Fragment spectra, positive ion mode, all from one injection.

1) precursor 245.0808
{187.039, 2%} [C11H7O3+ (C3H6O lost)]  {189.056, 2%}  {191.031, 6%}  {199.074, 3%} [C13H11O2+ (CH2O2 lost)]  {203.071, 11%} [C12H11O3+ (C2H2O lost)]  {212.048, 3%}  {217.088, 2%}  {227.069, 4%} [C14H11O3+ (H2O lost)]  {230.059, 2%}  {245.081, 100%} [C14H13O4+ (precursor)].
Result: C14H13O4+; most likely C14H12O4 as [M+H]+. No structure assigned. Confidence 0.90. It comes off at 3.8 min.

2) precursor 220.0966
{130.067, 4%}  {131.070, 5%} [C6H11O3+ (C6H3N lost)]  {158.057, 5%}  {159.067, 42%}  {160.072, 9%}  {162.052, 4%}  {176.072, 7%}  {187.063, 12%}  {205.074, 15%}  {220.097, 100%} [C12H14NO3+ (precursor)].
Result: Ion formula C12H14NO3+; adduct and structure open. Confidence 1.00. It comes off at 3.8 min.

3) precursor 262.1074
{184.052, 3%}  {187.043, 4%}  {188.041, 3%}  {203.071, 15%} [C12H11O3+ (C2H5NO lost)]  {204.076, 3%}  {212.044, 5%}  {215.032, 5%}  {227.069, 5%} [C14H11O3+ (H2O + NH3 lost)]  {245.080, 100%} [C14H13O4+ (NH3 lost)]  {246.082, 14%}.
Result: Ion formula C14H16NO4+; adduct and structure open. Confidence 1.00. It comes off at 3.9 min.

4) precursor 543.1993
{213.040, 9%} [C9H9O6+]  {243.103, 6%} [C15H15O3+]  {281.072, 8%}  {282.109, 17%}  {283.094, 100%}  {284.101, 20%}  {284.122, 15%}  {301.107, 36%} [C17H17O5+]  {302.108, 4%}  {324.118, 5%}.
Result: Ion formula C30H32NaO8+; adduct and structure open. Confidence 0.94. It comes off at 3.9 min.

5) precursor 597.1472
{273.061, 8%}  {288.085, 30%}  {289.087, 7%}  {310.067, 100%}  {311.073, 15%}  {337.105, 6%}  {347.031, 7%}  {380.065, 5%}  {541.079, 8%} [C26H18N2NaO10+ (C4H8 lost)]  {569.075, 7%}.
Result: Ion formula C30H26N2NaO10+; adduct and structure open. Confidence 0.96. It comes off at 4.2 min.

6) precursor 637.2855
{95.048, 4%}  {353.210, 4%}  {369.206, 5%} [C23H29O4+]  {371.186, 8%}  {397.205, 5%} [C17H33O10+]  {415.212, 32%} [C24H31O6+]  {416.209, 9%}  {457.229, 6%} [C19H37O12+]  {475.232, 100%} [C26H35O8+]  {476.237, 22%}.
Result: C32H45O13+; most likely C32H44O13 as [M+H]+. No structure assigned. Confidence 0.92. It comes off at 4.3 min.

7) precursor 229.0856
{128.061, 5%}  {131.049, 3%} [C9H7O+ (C5H6O2 lost)]  {147.042, 4%}  {155.084, 3%} [C12H11+ (C2H2O3 lost)]  {165.066, 3%}  {175.038, 12%} [C10H7O3+ (C4H6 lost)]  {187.041, 4%}  {213.053, 8%} [C13H9O3+ (CH4 lost)]  {214.062, 10%}  {229.084, 100%} [C14H13O3+ (precursor)].
Result: Ion formula C14H13O3+; adduct and structure open. Class: Coumarins and derivatives. Confidence 1.00. It comes off at 4.4 min.
Structure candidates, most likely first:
- Marmesin, CC(C)(O)C1Cc2cc3ccc(=O)oc3cc2O1 as [M+H-H2O]+: 18%
- 2-prop-1-en-2-yl-2,3-dihydrofuro[2,3-g]chromen-6-one, C=C(C)C1Cc2cc3oc(=O)ccc3cc2O1 as [M+H]+: 13%
- other: 69%

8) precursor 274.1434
{202.086, 2%}  {209.085, 2%}  {224.107, 8%} [C15H14NO+ (CH6O2 lost)]  {226.086, 15%} [C14H12NO2+ (C2H8O lost)]  {227.090, 3%}  {234.950, 2%}  {241.111, 4%}  {256.132, 100%} [C16H18NO2+ (H2O lost)]  {257.137, 13%}  {274.143, 12%} [C16H20NO3+ (precursor)].
Result: C16H20NO3+; most likely C16H19NO3 as [M+H]+. No structure assigned. Confidence 1.00. It comes off at 4.4 min.
Structure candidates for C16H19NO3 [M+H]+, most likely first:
- COc1c(C=CC(C)(C)O)c(=O)n(C)c2ccccc12: 45%
- other: 55%

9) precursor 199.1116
{128.061, 8%}  {129.071, 14%} [C10H9+ (C4H6O lost)]  {157.064, 26%} [C11H9O+ (C3H6 lost)]  {158.076, 9%}  {170.071, 9%}  {171.082, 7%}  {171.114, 7%}  {174.970, 7%}  {184.088, 18%}  {199.111, 100%} [C14H15O+ (precursor)].
Result: Ion formula C14H15O+; adduct and structure open. Confidence 1.00. It comes off at 4.6 min.

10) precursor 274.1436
{144.078, 8%}  {189.074, 5%}  {190.085, 9%} [C11H12NO2+ (C5H8O lost)]  {202.087, 38%} [C12H12NO2+ (C4H8O lost)]  {203.089, 7%}  {203.878, 5%}  {226.086, 14%} [C14H12NO2+ (C2H8O lost)]  {252.963, 10%}  {256.132, 9%} [C16H18NO2+ (H2O lost)]  {274.143, 100%} [C16H20NO3+ (precursor)].
Result: Ion formula C16H20NO3+; adduct and structure open. Confidence 0.90. It comes off at 4.7 min.
Structure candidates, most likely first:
- Edulinine, COc1c(CC(O)C(C)(C)O)c(=O)n(C)c2ccccc12 as [M+H-H2O]+: 6%
- C=C(C)C(O)Cc1c(OC)c2ccccc2n(C)c1=O as [M+H]+: 4%
- other: 90%

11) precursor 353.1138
{281.058, 2%}  {295.070, 6%} [C16H11N2O4+ (C3H6O lost)]  {297.048, 3%} [C15H9N2O5+ (C4H8 lost)]  {298.058, 16%}  {299.067, 3%} [C15H11N2O5+ (C4H6 lost)]  {311.104, 2%} [C17H15N2O4+ (C2H2O lost)]  {323.064, 11%} [C17H11N2O5+ (C2H6 lost)]  {325.118, 8%} [C18H17N2O4+ (CO lost)]  {338.085, 5%}  {353.113, 100%} [C19H17N2O5+ (precursor)].
Result: Tentative composition C19H17N2O5+. Confidence 0.65. It comes off at 4.8 min.

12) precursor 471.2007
{161.059, 54%} [C10H9O2+]  {162.062, 10%}  {201.091, 6%} [C13H13O2+]  {253.127, 6%} [C10H21O7+]  {367.190, 12%} [C23H27O4+]  {407.190, 8%}  {425.193, 43%} [C25H29O6+ (CH2O2 lost)]  {426.201, 9%}  {427.213, 15%} [C25H31O6+ (CO2 lost)]  {471.201, 100%} [C26H31O8+ (precursor)].
Result: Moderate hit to Limonin, CC1(C)OC2CC(=O)OCC23C1CC(=O)C1(C)C3CCC2(C)C(c3ccoc3)OC(=O)C3OC321; C26H30O8 as [M+H]+. The formula is firmer than the structure. It comes off at 4.8 min.

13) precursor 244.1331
{134.059, 7%} [C8H8NO+]  {160.078, 3%}  {188.070, 100%} [C11H10NO2+ (C4H8 lost)]  {189.073, 12%}  {244.133, 46%} [C15H18NO2+ (precursor)].
Result: C15H18NO2+; most likely C15H17NO2 as [M+H]+. No structure assigned. Class: Quinolines and derivatives. Confidence 0.99. It comes off at 4.8 min.
Structure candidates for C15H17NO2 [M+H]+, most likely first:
- Cn1c(=O)c2c(c3ccccc31)OC(C)(C)CC2: 20%
- other: 80%

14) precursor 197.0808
{123.076, 1%}  {133.065, 3%} [C9H9O+ (CH2O2 + H2O lost)]  {136.052, 1%}  {151.075, 11%} [C9H11O2+ (CH2O2 lost)]  {155.071, 5%}  {164.045, 2%}  {174.970, 2%}  {179.070, 23%} [C10H11O3+ (H2O lost)]  {180.071, 3%}  {197.081, 100%} [C10H13O4+ (precursor)].
Result: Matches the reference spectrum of Xanthoxylin. Formula C10H12O4, ion [M+H]+, structure COc1cc(O)c(C(C)=O)c(OC)c1. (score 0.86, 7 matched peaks). It comes off at 4.9 min.

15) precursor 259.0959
{149.060, 2%} [C9H9O2+]  {162.029, 3%}  {190.027, 3%}  {201.055, 5%} [C12H9O3+ (C3H6O lost)]  {205.050, 27%} [C11H9O4+ (C4H6 lost)]  {227.069, 5%} [C14H11O3+ (CH4O lost)]  {229.047, 17%} [C13H9O4+ (C2H6 lost)]  {243.064, 5%} [C14H11O4+ (CH4 lost)]  {244.072, 8%}  {259.096, 100%} [C15H15O4+ (precursor)].
Result: Ion formula C15H15O4+; adduct and structure open. Confidence 0.99. It comes off at 5.1 min.

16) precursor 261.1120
{121.064, 4%}  {149.060, 3%}  {162.030, 9%}  {177.055, 5%} [C10H9O3+ (C5H8O lost)]  {190.026, 13%}  {205.049, 100%} [C11H9O4+ (C4H8 lost)]  {206.053, 10%}  {207.057, 3%}  {243.099, 2%}  {261.112, 83%} [C15H17O4+ (precursor)].
Result: C15H17O4+; most likely C15H16O4 as [M+H]+. No structure assigned. Confidence 0.96. It comes off at 5.1 min.

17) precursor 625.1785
{302.101, 12%} [C16H16NO5+]  {303.104, 2%}  {324.083, 100%}  {325.086, 14%}  {326.089, 2%}  {365.108, 3%}  {376.074, 2%}  {622.032, 3%}.
Result: Ion formula C32H30N2NaO10+; adduct and structure open. Confidence 0.98. It comes off at 5.3 min.

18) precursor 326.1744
{105.033, 100%} [C7H5O+]  {121.067, 12%}  {187.112, 37%} [C13H15O+]  {188.116, 10%}  {205.123, 26%} [C13H17O2+]  {259.101, 5%}  {285.115, 6%}  {297.112, 5%}  {308.165, 75%} [C20H22NO2+ (H2O lost)]  {326.174, 43%} [C20H24NO3+ (precursor)].
Result: C20H24NO3+; most likely C20H23NO3 as [M+H]+. No structure assigned. Confidence 0.90. It comes off at 5.3 min.

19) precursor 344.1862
{188.068, 21%} [C11H10NO2+]  {189.055, 5%} [C11H9O3+]  {200.070, 6%} [C12H10NO2+]  {224.108, 4%}  {242.118, 100%} [C15H16NO2+]  {243.120, 14%}  {259.097, 7%}  {260.127, 19%} [C15H18NO3+ (C5H8O lost)]  {286.067, 6%}  {344.185, 69%} [C20H26NO4+ (precursor)].
Result: Ion formula C20H26NO4+; adduct and structure open. Class: Quinolines and derivatives. Confidence 1.00. It comes off at 5.5 min.

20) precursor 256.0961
{184.073, 1%}  {196.078, 1%}  {198.054, 2%} [C12H8NO2+ (C3H6O lost)]  {212.070, 2%} [C13H10NO2+ (C2H4O lost)]  {213.078, 13%}  {214.082, 1%}  {241.073, 6%}  {242.076, 1%}  {252.952, 1%}  {256.096, 100%} [C15H14NO3+ (precursor)].
Result: C15H14NO3+; most likely C15H13NO3 as [M+H]+. No structure assigned. Confidence 0.98. It comes off at 5.6 min.

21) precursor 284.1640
{168.081, 21%} [C12H10N+]  {180.082, 26%}  {181.088, 89%}  {182.092, 16%}  {196.112, 82%} [C14H14N+ (C4H8O2 lost)]  {224.106, 39%} [C15H14NO+ (C3H8O lost)]  {238.158, 31%} [C17H20N+ (CH2O2 lost)]  {266.154, 100%} [C18H20NO+ (H2O lost)]  {267.158, 21%}  {284.164, 27%} [C18H22NO2+ (precursor)].
Result: C18H22NO2+; most likely C18H21NO2 as [M+H]+. No structure assigned. Confidence 0.90. It comes off at 5.7 min.

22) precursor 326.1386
{227.060, 7%}  {228.065, 14%} [C13H10NO3+ (C6H10O lost)]  {234.091, 5%} [C16H12NO+ (C3H8O3 lost)]  {242.081, 16%} [C14H12NO3+ (C5H8O lost)]  {268.062, 18%}  {270.075, 53%} [C15H12NO4+ (C4H8 lost)]  {271.079, 6%}  {281.082, 8%} [C17H13O4+ (C2H7N lost)]  {290.080, 15%}  {326.138, 100%} [C19H20NO4+ (precursor)].
Result: C19H20NO4+; most likely C19H19NO4 as [M+H]+. No structure assigned. Confidence 0.90. It comes off at 5.7 min.
Structure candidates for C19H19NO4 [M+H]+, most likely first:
- Glycocitrine-I, CC(C)=CCc1c(O)cc(O)c2c(=O)c3cccc(O)c3n(C)c12: 6%
- Buxifoliadine C, COc1cc2[nH]c3c(O)cccc3c(=O)c2c(O)c1CC=C(C)C: 5%
- other: 89%

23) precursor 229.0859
{131.050, 3%} [C9H7O+ (C5H6O2 lost)]  {147.046, 2%}  {159.043, 5%} [C10H7O2+ (C4H6O lost)]  {175.038, 19%} [C10H7O3+ (C4H6 lost)]  {187.038, 7%} [C11H7O3+ (C3H6 lost)]  {187.072, 2%}  {201.055, 3%} [C12H9O3+ (C2H4 lost)]  {213.055, 6%} [C13H9O3+ (CH4 lost)]  {214.061, 4%}  {229.086, 100%} [C14H13O3+ (precursor)].
Result: Ion formula C14H13O3+; adduct and structure open. Confidence 1.00. It comes off at 5.9 min.

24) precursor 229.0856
{131.048, 1%} [C9H7O+ (C5H6O2 lost)]  {159.043, 3%} [C10H7O2+ (C4H6O lost)]  {175.039, 11%} [C10H7O3+ (C4H6 lost)]  {176.043, 1%}  {187.038, 5%} [C11H7O3+ (C3H6 lost)]  {187.075, 2%} [C12H11O2+ (C2H2O lost)]  {201.050, 2%}  {213.055, 2%} [C13H9O3+ (CH4 lost)]  {214.060, 3%}  {229.086, 100%} [C14H13O3+ (precursor)].
Result: Ion formula C14H13O3+; adduct and structure open. Confidence 1.00. It comes off at 5.9 min.

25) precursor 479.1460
{211.077, 3%}  {229.085, 3%}  {251.067, 100%}  {252.071, 13%}  {257.065, 3%}  {266.068, 7%}  {269.077, 36%} [C14H14NaO4+]  {270.085, 3%}  {362.096, 4%}  {371.098, 6%}.
Result: Ion formula C28H24NaO6+; adduct and structure open. Confidence 0.99. It comes off at 6.0 min.

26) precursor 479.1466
{249.187, 3%}  {251.068, 100%}  {252.072, 7%}  {266.067, 5%}  {269.080, 30%} [C16H13O4+]  {275.072, 5%}  {362.105, 4%}  {371.101, 11%} [C25H16NaO2+]  {380.107, 4%}  {479.146, 8%} [C28H24NaO6+ (precursor)].
Result: Ion formula C28H24NaO6+; adduct and structure open. Confidence 0.96. It comes off at 6.0 min.

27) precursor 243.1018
{129.069, 8%} [C10H9+]  {131.049, 26%} [C9H7O+]  {173.059, 12%} [C11H9O2+ (C4H6O lost)]  {175.039, 17%} [C10H7O3+ (C5H8 lost)]  {189.055, 51%} [C11H9O3+ (C4H6 lost)]  {201.053, 13%} [C12H9O3+ (C3H6 lost)]  {203.069, 7%} [C12H11O3+ (C3H4 lost)]  {213.057, 11%}  {215.072, 8%}  {243.101, 100%} [C15H15O3+ (precursor)].
Result: Ion formula C15H15O3+; adduct and structure open. Confidence 1.00. It comes off at 6.0 min.

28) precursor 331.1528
{149.059, 17%} [C9H9O2+]  {215.031, 8%} [C12H7O4+]  {217.049, 8%} [C12H9O4+]  {243.104, 9%}  {257.082, 35%} [C15H13O4+ (C4H10O lost)]  {259.095, 9%} [C15H15O4+ (C4H8O lost)]  {271.097, 17%} [C16H15O4+ (C3H8O lost)]  {313.143, 100%} [C19H21O4+ (H2O lost)]  {314.150, 9%}  {331.151, 21%} [C19H23O5+ (precursor)].
Result: C19H23O5+; most likely C19H22O5 as [M+H]+. No structure assigned. Confidence 0.92. It comes off at 6.2 min.

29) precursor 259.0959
{189.054, 9%} [C11H9O3+ (C4H6O lost)]  {201.051, 2%}  {202.086, 3%}  {205.050, 9%} [C11H9O4+ (C4H6 lost)]  {217.049, 5%} [C12H9O4+ (C3H6 lost)]  {227.070, 6%} [C14H11O3+ (CH4O lost)]  {229.049, 14%} [C13H9O4+ (C2H6 lost)]  {241.086, 3%} [C15H13O3+ (H2O lost)]  {244.071, 3%}  {259.096, 100%} [C15H15O4+ (precursor)].
Result: Ion formula C15H15O4+; adduct and structure open. Confidence 1.00. It comes off at 6.3 min.

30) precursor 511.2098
{251.067, 12%}  {252.074, 3%}  {265.083, 2%}  {267.098, 100%}  {268.101, 14%}  {275.092, 3%}  {276.102, 3%}  {281.080, 17%}  {299.092, 8%} [C17H15O5+]  {509.326, 6%}.
Result: Ion formula C30H32NaO6+; adduct and structure open. Confidence 0.94. It comes off at 6.4 min.

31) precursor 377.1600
{205.047, 18%} [C11H9O4+]  {214.067, 10%}  {217.043, 8%}  {233.081, 12%} [C13H13O4+]  {257.082, 77%} [C15H13O4+]  {258.095, 10%}  {275.091, 100%} [C15H15O5+]  {276.094, 16%}  {359.147, 54%} [C20H23O6+ (H2O lost)]  {377.161, 14%} [C20H25O7+ (precursor)].
Result: C20H25O7+; most likely C20H24O7 as [M+H]+. No structure assigned. Confidence 0.93. It comes off at 6.4 min.

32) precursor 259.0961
{189.052, 7%} [C11H9O3+ (C4H6O lost)]  {201.054, 3%} [C12H9O3+ (C3H6O lost)]  {205.047, 8%} [C11H9O4+ (C4H6 lost)]  {217.051, 5%} [C12H9O4+ (C3H6 lost)]  {227.069, 3%} [C14H11O3+ (CH4O lost)]  {229.050, 13%} [C13H9O4+ (C2H6 lost)]  {230.054, 2%}  {231.066, 3%} [C13H11O4+ (C2H4 lost)]  {244.074, 2%}  {259.096, 100%} [C15H15O4+ (precursor)].
Result: Ion formula C15H15O4+; adduct and structure open. Confidence 1.00. It comes off at 6.4 min.

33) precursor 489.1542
{175.038, 7%} [C10H7O3+]  {187.039, 8%} [C11H7O3+]  {191.034, 6%} [C10H7O4+]  {203.070, 59%} [C12H11O3+]  {204.072, 4%}  {245.080, 100%} [C14H13O4+]  {246.084, 14%}  {259.095, 5%} [C15H15O4+]  {272.056, 6%}  {486.161, 4%}.
Result: Ion formula C28H25O8+; adduct and structure open. Confidence 0.97. It comes off at 6.4 min.

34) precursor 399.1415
{205.048, 8%} [C11H9O4+]  {233.080, 36%} [C13H13O4+]  {273.078, 8%}  {297.072, 95%}  {298.076, 8%}  {315.083, 96%}  {316.090, 9%}  {385.122, 18%} [C19H22NaO7+ (CH2 lost)]  {386.126, 9%}  {399.142, 100%} [C20H24NaO7+ (precursor)].
Result: C20H24NaO7+; most likely C20H24O7 as [M+Na]+. No structure assigned. Class: Coumarins and derivatives. Confidence 0.95. It comes off at 6.4 min.

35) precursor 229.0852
{131.048, 2%} [C9H7O+ (C5H6O2 lost)]  {159.043, 3%} [C10H7O2+ (C4H6O lost)]  {175.039, 12%} [C10H7O3+ (C4H6 lost)]  {187.038, 6%} [C11H7O3+ (C3H6 lost)]  {187.076, 1%} [C12H11O2+ (C2H2O lost)]  {201.056, 2%}  {211.076, 1%} [C14H11O2+ (H2O lost)]  {213.053, 3%} [C13H9O3+ (CH4 lost)]  {214.062, 3%}  {229.085, 100%} [C14H13O3+ (precursor)].
Result: Ion formula C14H13O3+; adduct and structure open. Confidence 1.00. It comes off at 6.5 min.

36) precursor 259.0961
{189.053, 5%} [C11H9O3+ (C4H6O lost)]  {202.026, 3%}  {205.048, 10%} [C11H9O4+ (C4H6 lost)]  {217.049, 10%} [C12H9O4+ (C3H6 lost)]  {227.071, 5%} [C14H11O3+ (CH4O lost)]  {229.050, 15%} [C13H9O4+ (C2H6 lost)]  {231.067, 2%}  {243.066, 3%} [C14H11O4+ (CH4 lost)]  {244.072, 5%}  {259.097, 100%} [C15H15O4+ (precursor)].
Result: C15H15O4+; most likely C15H14O4 as [M+H]+. No structure assigned. Confidence 0.88. It comes off at 6.5 min.
Structure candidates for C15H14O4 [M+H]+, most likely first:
- Xanthoxyletin, COc1c2c(cc3oc(=O)ccc13)OC(C)(C)C=C2: 24%
- 5-Methoxyseselin, COc1cc2c(c3oc(=O)ccc13)C=CC(C)(C)O2: 7%
- other: 69%

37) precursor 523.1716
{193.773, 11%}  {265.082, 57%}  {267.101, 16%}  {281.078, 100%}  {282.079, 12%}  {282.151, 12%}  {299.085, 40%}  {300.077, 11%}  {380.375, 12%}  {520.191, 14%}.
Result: Unassigned. It comes off at 6.5 min.

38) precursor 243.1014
{131.048, 14%} [C9H7O+]  {159.044, 9%} [C10H7O2+ (C5H8O lost)]  {175.041, 6%}  {187.038, 11%} [C11H7O3+ (C4H8 lost)]  {189.055, 37%} [C11H9O3+ (C4H6 lost)]  {211.075, 8%} [C14H11O2+ (CH4O lost)]  {213.053, 7%} [C13H9O3+ (C2H6 lost)]  {227.070, 26%} [C14H11O3+ (CH4 lost)]  {228.075, 8%}  {243.100, 100%} [C15H15O3+ (precursor)].
Result: Ion formula C15H15O3+; adduct and structure open. Possibly formed in the source. Confidence 0.99. It comes off at 6.5 min.

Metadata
Organism or sample type: Citrus sinensis
MS platform: maXis 4G
Preparation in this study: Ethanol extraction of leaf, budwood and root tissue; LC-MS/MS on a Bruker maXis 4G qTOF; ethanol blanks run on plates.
Material: Roots
Extract: ethanol
Strain: Valencia scion
Disease rating: 3.5
Genotype: rootstock Swingle
Setting: orchard grove
Data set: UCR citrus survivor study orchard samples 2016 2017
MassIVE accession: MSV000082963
